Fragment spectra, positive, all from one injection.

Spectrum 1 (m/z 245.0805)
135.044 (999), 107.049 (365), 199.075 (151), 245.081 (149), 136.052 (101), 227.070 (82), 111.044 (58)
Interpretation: piceatannol, C14H12O4, [M+H]+, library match (level 2). SMILES Oc1cc(O)cc(C=Cc2ccc(O)c(O)c2)c1. Elutes at 4.1 min.
Assigned peaks: 245.081 C14H13O4+ precursor | 227.070 C14H11O3+ (H2O lost) | 199.075 C13H11O2+ (CH2O2 lost) | 136.052 C8H8O2+• | 135.044 C8H7O2+ | 111.044 C6H7O2+ | 107.049 C7H7O+

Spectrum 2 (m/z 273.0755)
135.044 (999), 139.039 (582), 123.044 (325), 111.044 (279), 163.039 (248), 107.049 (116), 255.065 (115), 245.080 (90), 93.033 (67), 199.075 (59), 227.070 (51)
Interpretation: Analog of Dihydrodaidzein (O=C1c2ccc(O)cc2OCC1c1ccc(O)cc1); mass difference +15.9949, +O. Ion C15H13O5+, neutral C15H12O5. Likely change: an extra oxygen (hydroxylated or oxidized form). The formula is firmer than the structure. Elutes at 4.1 min.
Assigned peaks: 255.065 C15H11O4+ (H2O lost) | 245.080 C14H13O4+ (CO lost) | 227.070 C14H11O3+ (CH2O2 lost) | 199.075 C13H11O2+ (C2H2O3 lost) | 163.039 C9H7O3+ | 139.039 C7H7O3+ | 135.044 C8H7O2+ | 123.044 C7H7O2+ | 111.044 C6H7O2+ | 107.049 C7H7O+ | 93.033 C6H5O+

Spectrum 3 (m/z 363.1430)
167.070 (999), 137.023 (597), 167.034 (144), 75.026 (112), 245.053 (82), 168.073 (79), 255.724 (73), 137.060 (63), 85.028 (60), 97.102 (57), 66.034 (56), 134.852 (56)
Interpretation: The ion is C19H23O7+. Confidence 0.94. Elutes at 3.7 min.
Assigned peaks: 167.070 C9H11O3+ | 167.034 C8H7O4+ | 137.060 C8H9O2+ | 137.023 C7H5O3+ | 85.028 C4H5O2+

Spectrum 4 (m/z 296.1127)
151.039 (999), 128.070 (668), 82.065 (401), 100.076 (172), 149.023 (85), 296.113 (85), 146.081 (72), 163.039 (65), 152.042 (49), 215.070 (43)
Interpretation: The ion is C14H18NO6+. Confidence 1.00. Elutes at 3.6 min.
Assigned peaks: 296.113 C14H18NO6+ precursor | 215.070 C13H11O3+ (CH7NO3 lost) | 163.039 C9H7O3+ | 151.039 C8H7O3+ | 149.023 C8H5O3+ | 146.081 C6H12NO3+ | 128.070 C6H10NO2+ | 100.076 C5H10NO+ | 82.065 C5H8N+

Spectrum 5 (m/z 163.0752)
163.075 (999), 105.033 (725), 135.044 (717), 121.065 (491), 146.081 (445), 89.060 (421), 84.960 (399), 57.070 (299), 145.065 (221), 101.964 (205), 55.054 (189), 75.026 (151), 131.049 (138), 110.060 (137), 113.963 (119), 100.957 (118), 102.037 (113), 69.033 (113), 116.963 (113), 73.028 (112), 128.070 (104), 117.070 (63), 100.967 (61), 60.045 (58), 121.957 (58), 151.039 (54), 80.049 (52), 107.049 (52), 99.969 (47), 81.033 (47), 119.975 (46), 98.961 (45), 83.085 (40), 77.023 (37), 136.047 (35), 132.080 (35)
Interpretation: The ion is C10H11O2+. Possibly formed in the source. Confidence 1.00. Elutes at 3.2 min.
Assigned peaks: 163.075 C10H11O2+ precursor | 145.065 C10H9O+ (H2O lost) | 135.044 C8H7O2+ (C2H4 lost) | 131.049 C9H7O+ (CH4O lost) | 121.065 C8H9O+ (C2H2O lost) | 117.070 C9H9+ (CH2O2 lost) | 107.049 C7H7O+ (C3H4O lost) | 105.033 C7H5O+ (C3H6O lost) | 81.033 C5H5O+ (C5H6O lost) | 73.028 C3H5O2+ (C7H6 lost) | 69.033 C4H5O+ (C6H6O lost) | 55.054 C4H7+

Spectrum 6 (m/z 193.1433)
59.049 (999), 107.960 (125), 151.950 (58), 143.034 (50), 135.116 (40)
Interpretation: C9H21O4+; most likely C9H20O4 as [M+H]+. No structure assigned. Confidence 0.95. Elutes at 3.8 min.
Assigned peaks: 59.049 C3H7O+
Candidates for C9H20O4 [M+H]+, with the chance of each: 2-[2-(2-hydroxypropoxy)propoxy]propan-1-ol, CC(O)COC(C)COC(C)CO 0.26 | 3-[3-(3-hydroxypropoxy)propoxy]propan-1-ol, OCCCOCCCOCCCO 0.03 | none of these 0.71

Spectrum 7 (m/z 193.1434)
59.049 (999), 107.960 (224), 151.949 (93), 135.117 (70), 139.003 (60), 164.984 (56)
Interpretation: C9H21O4+; most likely C9H20O4 as [M+H]+. No structure assigned. Likely class: Organooxygen compounds. Confidence 0.93. Elutes at 3.3 min.
Assigned peaks: 59.049 C3H7O+
Candidates for C9H20O4 [M+H]+, with the chance of each: 2-[2-(2-hydroxypropoxy)propoxy]propan-1-ol, CC(O)COC(C)COC(C)CO 0.26 | 3-[3-(3-hydroxypropoxy)propoxy]propan-1-ol, OCCCOCCCOCCCO 0.03 | none of these 0.71

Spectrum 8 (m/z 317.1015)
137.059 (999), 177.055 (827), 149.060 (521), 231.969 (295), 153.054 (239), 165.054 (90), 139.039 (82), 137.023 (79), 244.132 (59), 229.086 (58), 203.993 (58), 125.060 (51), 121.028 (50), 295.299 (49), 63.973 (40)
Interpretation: C17H17O6+; most likely C17H16O6 as [M+H]+. No structure assigned. Confidence 0.97. Elutes at 3.2 min.
Assigned peaks: 229.086 C14H13O3+ (C3H4O3 lost) | 177.055 C10H9O3+ | 165.054 C9H9O3+ | 153.054 C8H9O3+ | 149.060 C9H9O2+ | 139.039 C7H7O3+ | 137.059 C8H9O2+ | 137.023 C7H5O3+ | 125.060 C7H9O2+ | 121.028 C7H5O2+

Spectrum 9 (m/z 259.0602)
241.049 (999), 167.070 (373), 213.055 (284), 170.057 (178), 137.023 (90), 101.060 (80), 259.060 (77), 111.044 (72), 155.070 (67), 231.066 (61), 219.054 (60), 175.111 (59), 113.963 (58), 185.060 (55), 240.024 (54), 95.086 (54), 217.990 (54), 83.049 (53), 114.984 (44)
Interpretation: The ion is C14H11O5+. Confidence 0.99. Elutes at 4.1 min.
Assigned peaks: 259.060 C14H11O5+ precursor | 241.049 C14H9O4+ (H2O lost) | 231.066 C13H11O4+ (CO lost) | 213.055 C13H9O3+ (CH2O2 lost) | 185.060 C12H9O2+ (C2H2O3 lost) | 137.023 C7H5O3+ | 111.044 C6H7O2+

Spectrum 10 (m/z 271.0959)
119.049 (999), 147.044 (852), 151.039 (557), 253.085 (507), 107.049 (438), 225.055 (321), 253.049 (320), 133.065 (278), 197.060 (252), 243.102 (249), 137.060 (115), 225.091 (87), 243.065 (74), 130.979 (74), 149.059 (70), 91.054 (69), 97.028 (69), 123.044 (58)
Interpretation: The ion is C16H15O4+. Confidence 0.99. Elutes at 3.3 min.
Assigned peaks: 253.085 C16H13O3+ (H2O lost) | 243.102 C15H15O3+ (CO lost) | 243.065 C14H11O4+ (C2H4 lost) | 225.091 C15H13O2+ (CH2O2 lost) | 225.055 C14H9O3+ (C2H6O lost) | 197.060 C13H9O2+ (C3H6O2 lost) | 151.039 C8H7O3+ | 149.059 C9H9O2+ | 147.044 C9H7O2+ | 137.060 C8H9O2+ | 133.065 C9H9O+ | 123.044 C7H7O2+ | 119.049 C8H7O+ | 107.049 C7H7O+ | 97.028 C5H5O2+ | 91.054 C7H7+

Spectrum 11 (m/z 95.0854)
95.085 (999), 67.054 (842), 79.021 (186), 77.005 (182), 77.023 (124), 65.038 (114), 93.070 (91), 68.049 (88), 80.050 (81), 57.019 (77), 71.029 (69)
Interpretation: The ion is C7H11+. Confidence 1.00. Elutes at 3.7 min.
Assigned peaks: 95.085 C7H11+ precursor | 67.054 C5H7+ (C2H4 lost) | 65.038 C5H5+ (C2H6 lost)

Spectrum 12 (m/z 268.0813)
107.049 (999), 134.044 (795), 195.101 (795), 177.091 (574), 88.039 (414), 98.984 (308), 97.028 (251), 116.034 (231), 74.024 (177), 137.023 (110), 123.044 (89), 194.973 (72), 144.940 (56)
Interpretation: C12H14NO6+; most likely C12H13NO6 as [M+H]+. No structure assigned. Confidence 0.99. Elutes at 3.5 min.
Assigned peaks: 177.091 C11H13O2+ (CHNO4 lost) | 137.023 C7H5O3+ | 134.044 C4H8NO4+ | 123.044 C7H7O2+ | 116.034 C4H6NO3+ | 107.049 C7H7O+ | 97.028 C5H5O2+ | 88.039 C3H6NO2+ | 74.024 C2H4NO2+
Candidates for C12H13NO6 [M+H]+, with the chance of each: 2-[[2-(4-hydroxyphenyl)acetyl]amino]butanedioic acid, O=C(O)CC(NC(=O)Cc1ccc(O)cc1)C(=O)O (in silico) 0.16 | none of these 0.84

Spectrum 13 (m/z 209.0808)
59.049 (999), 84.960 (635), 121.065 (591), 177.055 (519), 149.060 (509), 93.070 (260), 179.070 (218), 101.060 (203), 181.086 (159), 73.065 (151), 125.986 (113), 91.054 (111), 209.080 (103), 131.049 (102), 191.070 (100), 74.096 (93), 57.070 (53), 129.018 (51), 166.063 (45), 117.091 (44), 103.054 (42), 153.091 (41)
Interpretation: The ion is C11H13O4+. Confidence 1.00. Elutes at 3.9 min.
Assigned peaks: 209.080 C11H13O4+ precursor | 191.070 C11H11O3+ (H2O lost) | 181.086 C10H13O3+ (CO lost) | 179.070 C10H11O3+ (CH2O lost) | 177.055 C10H9O3+ (CH4O lost) | 153.091 C9H13O2+ (C2O2 lost) | 149.060 C9H9O2+ (C2H4O2 lost) | 131.049 C9H7O+ (C2H6O3 lost) | 129.018 C5H5O4+ (C6H8 lost) | 121.065 C8H9O+ (C3H4O3 lost) | 103.054 C8H7+ | 101.060 C5H9O2+ | 93.070 C7H9+ | 91.054 C7H7+ | 73.065 C4H9O+ | 59.049 C3H7O+ | 57.070 C4H9+
Candidates for C11H12O4 [M+H]+, with the chance of each: Sinapaldehyde, COc1cc(C=CC=O)cc(OC)c1O 0.19 | Methyl ferulate, COC(=O)C=Cc1ccc(O)c(OC)c1 0.06 | none of these 0.75

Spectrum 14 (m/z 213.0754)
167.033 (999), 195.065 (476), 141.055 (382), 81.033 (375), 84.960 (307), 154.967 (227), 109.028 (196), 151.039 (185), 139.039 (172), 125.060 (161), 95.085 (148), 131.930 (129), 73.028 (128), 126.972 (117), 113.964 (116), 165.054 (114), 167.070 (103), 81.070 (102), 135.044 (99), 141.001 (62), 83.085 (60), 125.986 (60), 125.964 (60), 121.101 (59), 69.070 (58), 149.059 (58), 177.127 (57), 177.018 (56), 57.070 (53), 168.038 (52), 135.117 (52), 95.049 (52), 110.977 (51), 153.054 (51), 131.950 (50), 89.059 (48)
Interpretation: C10H13O5+; most likely C10H12O5 as [M+H]+. No structure assigned. Confidence 0.97. Elutes at 4.1 min.
Assigned peaks: 195.065 C10H11O4+ (H2O lost) | 167.070 C9H11O3+ (CH2O2 lost) | 167.033 C8H7O4+ (C2H6O lost) | 165.054 C9H9O3+ (CH4O2 lost) | 153.054 C8H9O3+ (C2H4O2 lost) | 151.039 C8H7O3+ (C2H6O2 lost) | 149.059 C9H9O2+ (CH2O2 + H2O lost) | 141.055 C7H9O3+ (C3H4O2 lost) | 139.039 C7H7O3+ (C3H6O2 lost) | 135.044 C8H7O2+ (C2H6O3 lost) | 125.060 C7H9O2+ (C3H4O3 lost) | 109.028 C6H5O2+ | 95.085 C7H11+ | 95.049 C6H7O+ | 89.059 C4H9O2+ | 83.085 C6H11+ | 81.070 C6H9+ | 81.033 C5H5O+ | 73.028 C3H5O2+ | 69.070 C5H9+ | 57.070 C4H9+

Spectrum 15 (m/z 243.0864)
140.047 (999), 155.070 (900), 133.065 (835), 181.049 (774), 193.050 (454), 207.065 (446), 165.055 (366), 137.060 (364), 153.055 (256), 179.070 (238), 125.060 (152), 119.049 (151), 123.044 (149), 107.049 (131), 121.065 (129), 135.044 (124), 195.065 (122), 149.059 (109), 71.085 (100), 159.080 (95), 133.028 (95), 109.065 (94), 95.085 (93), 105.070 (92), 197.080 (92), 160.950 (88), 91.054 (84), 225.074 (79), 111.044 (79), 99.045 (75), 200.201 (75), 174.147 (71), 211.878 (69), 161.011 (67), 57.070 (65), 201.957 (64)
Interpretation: C11H15O6+; most likely C11H14O6 as [M+H]+. No structure assigned. Confidence 0.94. Elutes at 3.4 min.
Assigned peaks: 207.065 C11H11O4+ (2 H2O lost) | 197.080 C10H13O4+ (CH2O2 lost) | 195.065 C10H11O4+ (CH4O2 lost) | 193.050 C10H9O4+ (CH6O2 lost) | 181.049 C9H9O4+ (C2H6O2 lost) | 179.070 C10H11O3+ (CH2O2 + H2O lost) | 165.055 C9H9O3+ (C2H6O3 lost) | 155.070 C8H11O3+ (C3H4O3 lost) | 153.055 C8H9O3+ (C3H6O3 lost) | 149.059 C9H9O2+ (C2H6O4 lost) | 140.047 C7H8O3+• | 137.060 C8H9O2+ | 135.044 C8H7O2+ | 133.065 C9H9O+ | 133.028 C8H5O2+ | 125.060 C7H9O2+ | 123.044 C7H7O2+ | 121.065 C8H9O+ | 119.049 C8H7O+ | 111.044 C6H7O2+ | 109.065 C7H9O+ | 107.049 C7H7O+ | 105.070 C8H9+ | 99.045 C5H7O2+ | 95.085 C7H11+ | 91.054 C7H7+ | 71.085 C5H11+ | 57.070 C4H9+
Candidates for C11H14O6 [M+H]+, with the chance of each: 2,3-dihydroxy-1-(4-hydroxy-3,5-dimethoxyphenyl)propan-1-one, COc1cc(C(=O)C(O)CO)cc(OC)c1O 0.48 | methyl 2-hydroxy-2-(4-hydroxy-3,5-dimethoxyphenyl)acetate, COC(=O)C(O)c1cc(OC)c(O)c(OC)c1 0.04 | none of these 0.48

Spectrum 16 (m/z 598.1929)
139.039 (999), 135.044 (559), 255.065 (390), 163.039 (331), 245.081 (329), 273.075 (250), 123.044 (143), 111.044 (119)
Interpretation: C30H32NO12+; most likely C30H28O12 as [M+NH4]+. No structure assigned. Confidence 0.95. Elutes at 4.0 min.
Assigned peaks: 273.075 C15H13O5+ | 255.065 C15H11O4+ | 245.081 C14H13O4+ | 163.039 C9H7O3+ | 139.039 C7H7O3+ | 135.044 C8H7O2+ | 123.044 C7H7O2+ | 111.044 C6H7O2+

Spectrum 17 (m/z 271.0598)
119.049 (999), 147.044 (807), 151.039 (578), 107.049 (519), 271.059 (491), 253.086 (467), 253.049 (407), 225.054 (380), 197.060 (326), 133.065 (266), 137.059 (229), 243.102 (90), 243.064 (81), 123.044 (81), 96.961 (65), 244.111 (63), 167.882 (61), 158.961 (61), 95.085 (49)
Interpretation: The ion is C15H11O5+. Confidence 1.00. Elutes at 3.3 min.
Assigned peaks: 271.059 C15H11O5+ precursor | 253.049 C15H9O4+ (H2O lost) | 243.064 C14H11O4+ (CO lost) | 225.054 C14H9O3+ (CH2O2 lost) | 197.060 C13H9O2+ (C2H2O3 lost) | 151.039 C8H7O3+ | 147.044 C9H7O2+ | 123.044 C7H7O2+ | 119.049 C8H7O+ | 107.049 C7H7O+

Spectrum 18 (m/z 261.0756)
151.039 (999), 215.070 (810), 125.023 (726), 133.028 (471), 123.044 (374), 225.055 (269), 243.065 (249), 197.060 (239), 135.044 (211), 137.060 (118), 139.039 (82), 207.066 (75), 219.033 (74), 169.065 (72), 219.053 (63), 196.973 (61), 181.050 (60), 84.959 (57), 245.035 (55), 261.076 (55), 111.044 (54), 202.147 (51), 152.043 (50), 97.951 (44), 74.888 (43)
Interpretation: C14H13O5+; most likely C14H12O5 as [M+H]+. No structure assigned. Confidence 0.93. Elutes at 3.3 min.
Assigned peaks: 261.076 C14H13O5+ precursor | 243.065 C14H11O4+ (H2O lost) | 225.055 C14H9O3+ (2 H2O lost) | 215.070 C13H11O3+ (CH2O2 lost) | 207.066 C11H11O4+ (C3H2O lost) | 197.060 C13H9O2+ (CH2O2 + H2O lost) | 181.050 C9H9O4+ (C5H4O lost) | 169.065 C12H9O+ (C2H4O4 lost) | 151.039 C8H7O3+ | 139.039 C7H7O3+ | 137.060 C8H9O2+ | 135.044 C8H7O2+ | 133.028 C8H5O2+ | 125.023 C6H5O3+ | 123.044 C7H7O2+ | 111.044 C6H7O2+
Candidates for C14H12O5 [M+H]+, with the chance of each: 5-[2-(3,4-dihydroxyphenyl)ethenyl]benzene-1,2,3-triol, Oc1ccc(C=Cc2cc(O)c(O)c(O)c2)cc1O 0.24 | 2-[(E)-2-(3,4-dihydroxyphenyl)ethenyl]benzene-1,3,5-triol, Oc1cc(O)c(C=Cc2ccc(O)c(O)c2)c(O)c1 0.03 | none of these 0.73

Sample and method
Listed for the study as a whole: Bacteria, Fungi
Instrument: Q Exactive Plus
Study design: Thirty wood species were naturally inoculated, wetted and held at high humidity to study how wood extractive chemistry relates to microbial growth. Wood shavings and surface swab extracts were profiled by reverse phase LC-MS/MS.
Run details: material: wood shavings extract; method: reverse phase LC-MS/MS, Q Exactive Plus; extract: 50% methanol soak
Title: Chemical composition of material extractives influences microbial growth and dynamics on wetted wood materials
Tags: metabolomics, built environment, wood
